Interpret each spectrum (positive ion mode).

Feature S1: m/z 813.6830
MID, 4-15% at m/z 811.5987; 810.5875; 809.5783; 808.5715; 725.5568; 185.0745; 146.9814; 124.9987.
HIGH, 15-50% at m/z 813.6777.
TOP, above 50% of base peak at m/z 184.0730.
C47H94N2O6P+; most likely C47H93N2O6P as [M+H]+. No structure assigned. Estimated probability 0.94. RT 918 s.

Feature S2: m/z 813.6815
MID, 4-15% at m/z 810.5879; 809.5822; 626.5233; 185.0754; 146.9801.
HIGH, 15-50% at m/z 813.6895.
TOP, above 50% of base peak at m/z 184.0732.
C47H94N2O6P+; most likely C47H93N2O6P as [M+H]+. No structure assigned. Class: Sphingolipids. Estimated probability 0.93. RT 919 s.
Assigned peaks: 626.5233 = C37H73NO4P+; 813.6895 = C47H94N2O6P+ precursor

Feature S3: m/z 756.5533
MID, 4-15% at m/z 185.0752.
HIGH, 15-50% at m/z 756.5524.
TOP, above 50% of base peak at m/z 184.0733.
C42H79NO8P+; most likely C42H78NO8P as [M+H]+. No structure assigned. Class: Glycerophospholipids. Estimated probability 0.98. RT 924 s.

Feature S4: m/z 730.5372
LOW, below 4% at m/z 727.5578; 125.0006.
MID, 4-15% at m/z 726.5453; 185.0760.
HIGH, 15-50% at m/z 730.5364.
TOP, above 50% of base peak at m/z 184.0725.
C40H77NO8P+; most likely C40H76NO8P as [M+H]+. No structure assigned. Estimated probability 0.94. RT 924 s.

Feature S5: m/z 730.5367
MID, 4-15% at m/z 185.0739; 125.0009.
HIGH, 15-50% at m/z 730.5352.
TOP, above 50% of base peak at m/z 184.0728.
Lipid: PC 32:2 (C40H76NO8P, [M+H]+). RT 925 s.

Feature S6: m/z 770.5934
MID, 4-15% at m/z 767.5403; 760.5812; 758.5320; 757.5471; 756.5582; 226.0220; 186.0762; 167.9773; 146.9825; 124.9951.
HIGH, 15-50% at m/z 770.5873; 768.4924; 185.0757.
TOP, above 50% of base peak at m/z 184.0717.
No annotation. RT 927 s.

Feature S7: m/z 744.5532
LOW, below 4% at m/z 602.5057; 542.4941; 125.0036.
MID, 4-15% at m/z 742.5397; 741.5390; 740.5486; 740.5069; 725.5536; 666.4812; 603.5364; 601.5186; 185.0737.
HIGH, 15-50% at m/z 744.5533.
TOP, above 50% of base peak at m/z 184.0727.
The ion is C41H79NO8P+. Class: Glycerophospholipids. Estimated probability 0.99. RT 930 s.
Assigned peaks: 601.5186 = C39H69O4+; 603.5364 = C39H71O4+; 666.4812 = C38H69NO6P+; 744.5533 = C41H79NO8P+ precursor

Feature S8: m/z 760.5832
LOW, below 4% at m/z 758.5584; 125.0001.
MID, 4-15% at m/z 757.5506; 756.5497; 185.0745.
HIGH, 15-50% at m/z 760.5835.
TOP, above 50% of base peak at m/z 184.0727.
PC 34:1, C42H82NO8P, [M+H]+; phosphatidylcholine by its class-specific fragments. RT 935 s.

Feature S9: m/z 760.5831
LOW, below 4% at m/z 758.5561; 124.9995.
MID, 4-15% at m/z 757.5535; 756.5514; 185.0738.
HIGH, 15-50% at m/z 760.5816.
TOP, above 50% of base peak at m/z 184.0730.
Lipid: PC 34:1 (C42H82NO8P, [M+H]+). Sum composition; the individual chains are not resolved. RT 937 s.

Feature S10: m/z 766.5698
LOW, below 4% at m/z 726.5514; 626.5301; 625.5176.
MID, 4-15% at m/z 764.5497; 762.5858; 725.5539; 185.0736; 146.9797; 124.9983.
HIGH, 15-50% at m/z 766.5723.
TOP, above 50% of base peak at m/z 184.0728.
The ion is C44H81NO7P+. Estimated probability 0.98. RT 942 s.
Assigned peaks: 725.5539 = C42H78O7P+; 766.5723 = C44H81NO7P+ precursor

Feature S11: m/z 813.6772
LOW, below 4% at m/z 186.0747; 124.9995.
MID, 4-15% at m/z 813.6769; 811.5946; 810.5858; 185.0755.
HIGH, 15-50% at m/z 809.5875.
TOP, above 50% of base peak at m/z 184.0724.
C47H94N2O6P+; most likely C47H93N2O6P as [M+H]+. No structure assigned. Class: Sphingolipids. Estimated probability 0.92. RT 949 s.

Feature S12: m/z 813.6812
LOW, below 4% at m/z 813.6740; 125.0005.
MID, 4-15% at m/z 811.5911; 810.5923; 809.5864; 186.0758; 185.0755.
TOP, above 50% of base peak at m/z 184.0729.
C47H94N2O6P+; most likely C47H93N2O6P as [M+H]+. No structure assigned. Class: Sphingolipids. Estimated probability 0.94. RT 951 s.

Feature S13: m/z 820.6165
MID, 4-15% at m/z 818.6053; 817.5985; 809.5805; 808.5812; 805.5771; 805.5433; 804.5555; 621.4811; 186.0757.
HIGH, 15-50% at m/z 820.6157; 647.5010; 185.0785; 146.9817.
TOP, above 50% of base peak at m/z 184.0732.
No confident match or formula. RT 952 s.

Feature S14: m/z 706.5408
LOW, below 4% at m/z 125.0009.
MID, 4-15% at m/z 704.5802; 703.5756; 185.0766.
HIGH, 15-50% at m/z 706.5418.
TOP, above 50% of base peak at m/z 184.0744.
C38H77NO8P+; most likely C38H76NO8P as [M+H]+. No structure assigned. Class: Glycerophospholipids. Estimated probability 1.00. RT 954 s.

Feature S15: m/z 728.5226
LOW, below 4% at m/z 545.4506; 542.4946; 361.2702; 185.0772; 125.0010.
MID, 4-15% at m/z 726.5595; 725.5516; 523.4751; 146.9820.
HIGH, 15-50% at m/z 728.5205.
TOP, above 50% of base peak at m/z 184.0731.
The ion is C38H76NNaO8P+. Class: Glycerophospholipids. This ion alone may not settle the call. Estimated probability 0.97. RT 954 s.
Assigned peaks: 523.4751 = C33H63O4+; 728.5205 = C38H76NNaO8P+ precursor

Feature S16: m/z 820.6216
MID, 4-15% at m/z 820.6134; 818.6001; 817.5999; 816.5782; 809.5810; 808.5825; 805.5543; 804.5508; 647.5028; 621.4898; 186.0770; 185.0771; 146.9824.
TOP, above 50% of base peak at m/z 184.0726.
No confident match or formula. RT 954 s.

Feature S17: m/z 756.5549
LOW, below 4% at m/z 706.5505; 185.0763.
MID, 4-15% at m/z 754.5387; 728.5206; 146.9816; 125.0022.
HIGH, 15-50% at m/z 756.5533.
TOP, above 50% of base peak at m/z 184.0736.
[M+H]+ of PC 34:3, C42H78NO8P. Estimated probability 0.97. RT 955 s.
Assigned peaks: 728.5206 = C40H75NO8P+; 756.5533 = C42H79NO8P+ precursor

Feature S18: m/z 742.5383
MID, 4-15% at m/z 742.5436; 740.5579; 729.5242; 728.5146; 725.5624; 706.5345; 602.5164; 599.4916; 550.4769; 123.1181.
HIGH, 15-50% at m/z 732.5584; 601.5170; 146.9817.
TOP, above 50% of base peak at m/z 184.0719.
The ion is C41H77NO8P+. Class: Glycerophospholipids. Estimated probability 0.94. RT 960 s.
Assigned peaks: 123.1181 = C9H15+; 601.5170 = C39H69O4+; 602.5164 = C38H68NO4+; 728.5146 = C40H75NO8P+; 742.5436 = C41H77NO8P+ precursor

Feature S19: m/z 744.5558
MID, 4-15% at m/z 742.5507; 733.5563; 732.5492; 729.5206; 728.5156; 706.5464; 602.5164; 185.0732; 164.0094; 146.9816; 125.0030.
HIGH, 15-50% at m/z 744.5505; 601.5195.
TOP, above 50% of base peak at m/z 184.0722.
C41H79NO8P+; most likely C41H78NO8P as [M+H]+. No structure assigned. Class: Glycerophospholipids. Estimated probability 0.94. RT 962 s.
Assigned peaks: 164.0094 = C4H7NO4P+; 601.5195 = C39H69O4+; 602.5164 = C38H68NO4+; 728.5156 = C40H75NO8P+; 744.5505 = C41H79NO8P+ precursor

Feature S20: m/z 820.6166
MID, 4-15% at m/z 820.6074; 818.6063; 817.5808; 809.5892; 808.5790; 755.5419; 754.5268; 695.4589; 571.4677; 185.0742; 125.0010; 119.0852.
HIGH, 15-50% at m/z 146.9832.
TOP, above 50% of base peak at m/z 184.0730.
No confident match or formula. RT 962 s.

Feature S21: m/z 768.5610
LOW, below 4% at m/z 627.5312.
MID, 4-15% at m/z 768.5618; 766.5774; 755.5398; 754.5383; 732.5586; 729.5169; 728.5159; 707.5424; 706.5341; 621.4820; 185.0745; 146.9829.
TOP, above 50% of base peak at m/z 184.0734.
No confident match or formula. RT 966 s.

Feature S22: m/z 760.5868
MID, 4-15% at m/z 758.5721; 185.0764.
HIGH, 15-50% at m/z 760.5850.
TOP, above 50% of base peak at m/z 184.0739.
C42H83NO8P+; most likely C42H82NO8P as [M+H]+. No structure assigned. Class: Glycerophospholipids. Estimated probability 0.96. RT 967 s.

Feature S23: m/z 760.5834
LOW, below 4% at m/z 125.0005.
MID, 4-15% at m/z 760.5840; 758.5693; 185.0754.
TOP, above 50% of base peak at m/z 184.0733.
Level 3: PC 34:1 | C42H82NO8P | [M+H]+. RT 968 s.

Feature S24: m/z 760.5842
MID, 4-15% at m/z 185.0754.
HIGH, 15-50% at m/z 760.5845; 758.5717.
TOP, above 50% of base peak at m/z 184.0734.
Level 3: PC 34:1 | C42H82NO8P | [M+H]+. RT 970 s.

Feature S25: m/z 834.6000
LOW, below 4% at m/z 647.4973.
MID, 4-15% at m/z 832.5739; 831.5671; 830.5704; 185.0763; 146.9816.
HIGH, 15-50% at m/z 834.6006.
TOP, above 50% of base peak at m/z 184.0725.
[M+H]+ of PC 40:6, C48H84NO8P. Estimated probability 0.94. RT 971 s.

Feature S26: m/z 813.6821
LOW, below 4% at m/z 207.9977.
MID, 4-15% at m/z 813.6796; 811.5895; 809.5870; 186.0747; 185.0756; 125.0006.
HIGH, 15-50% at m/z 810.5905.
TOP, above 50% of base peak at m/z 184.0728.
C47H94N2O6P+; most likely C47H93N2O6P as [M+H]+. No structure assigned. Class: Sphingolipids. Estimated probability 0.93. RT 971 s.

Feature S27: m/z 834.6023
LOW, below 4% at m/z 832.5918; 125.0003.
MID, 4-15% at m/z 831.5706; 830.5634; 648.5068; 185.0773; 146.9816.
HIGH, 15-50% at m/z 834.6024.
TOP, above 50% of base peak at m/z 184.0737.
[M+H]+ of PC 40:6, C48H84NO8P. Estimated probability 0.94. RT 973 s.
Assigned peaks: 648.5068 = C39H71NO4P+; 834.6024 = C48H85NO8P+ precursor

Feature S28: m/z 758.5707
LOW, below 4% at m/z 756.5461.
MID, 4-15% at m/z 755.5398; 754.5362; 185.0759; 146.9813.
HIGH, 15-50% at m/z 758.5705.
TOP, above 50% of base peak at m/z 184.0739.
[M+H]+ of PC 34:2, C42H80NO8P. Estimated probability 0.96. RT 974 s.

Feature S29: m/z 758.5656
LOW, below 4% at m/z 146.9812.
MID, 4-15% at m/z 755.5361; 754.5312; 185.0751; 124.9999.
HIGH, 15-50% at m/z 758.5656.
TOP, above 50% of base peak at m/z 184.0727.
[M+H]+ of PC 34:2, C42H80NO8P. Estimated probability 0.97. RT 975 s.

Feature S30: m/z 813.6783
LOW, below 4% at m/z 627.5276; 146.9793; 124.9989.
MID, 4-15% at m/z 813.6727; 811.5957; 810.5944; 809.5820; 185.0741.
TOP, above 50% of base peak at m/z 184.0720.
C47H94N2O6P+; most likely C47H93N2O6P as [M+H]+. No structure assigned. Class: Sphingolipids. Estimated probability 0.93. RT 983 s.

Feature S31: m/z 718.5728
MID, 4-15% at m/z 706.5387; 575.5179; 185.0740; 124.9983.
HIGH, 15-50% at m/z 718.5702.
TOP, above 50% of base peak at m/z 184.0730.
Lipid: PC O-32:1 (C40H80NO7P, [M+H]+). Sum composition; the individual chains are not resolved. RT 984 s.
Assigned peaks: 575.5179 = C34H72O4P+; 718.5702 = C40H81NO7P+ precursor

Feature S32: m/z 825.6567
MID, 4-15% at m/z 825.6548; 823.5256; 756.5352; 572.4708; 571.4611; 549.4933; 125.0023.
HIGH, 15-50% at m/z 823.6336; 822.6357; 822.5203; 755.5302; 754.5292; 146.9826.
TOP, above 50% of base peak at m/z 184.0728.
No annotation. RT 986 s.

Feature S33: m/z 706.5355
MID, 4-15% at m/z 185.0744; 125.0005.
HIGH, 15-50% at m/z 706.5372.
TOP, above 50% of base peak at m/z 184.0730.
Level 3: PC 30:0 | C38H76NO8P | [M+H]+. Sum composition; the individual chains are not resolved. RT 986 s.

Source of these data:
Source: Homo sapiens
Instrument: maXis
Run details: material: lung tissue; clinical group: cystic fibrosis; extract: ethyl acetate:methanol:water 2:2:1
Study: Cystic Fibrosis Human lung tissue
Tags: cystic fibrosis, human tissue, lung
MassIVE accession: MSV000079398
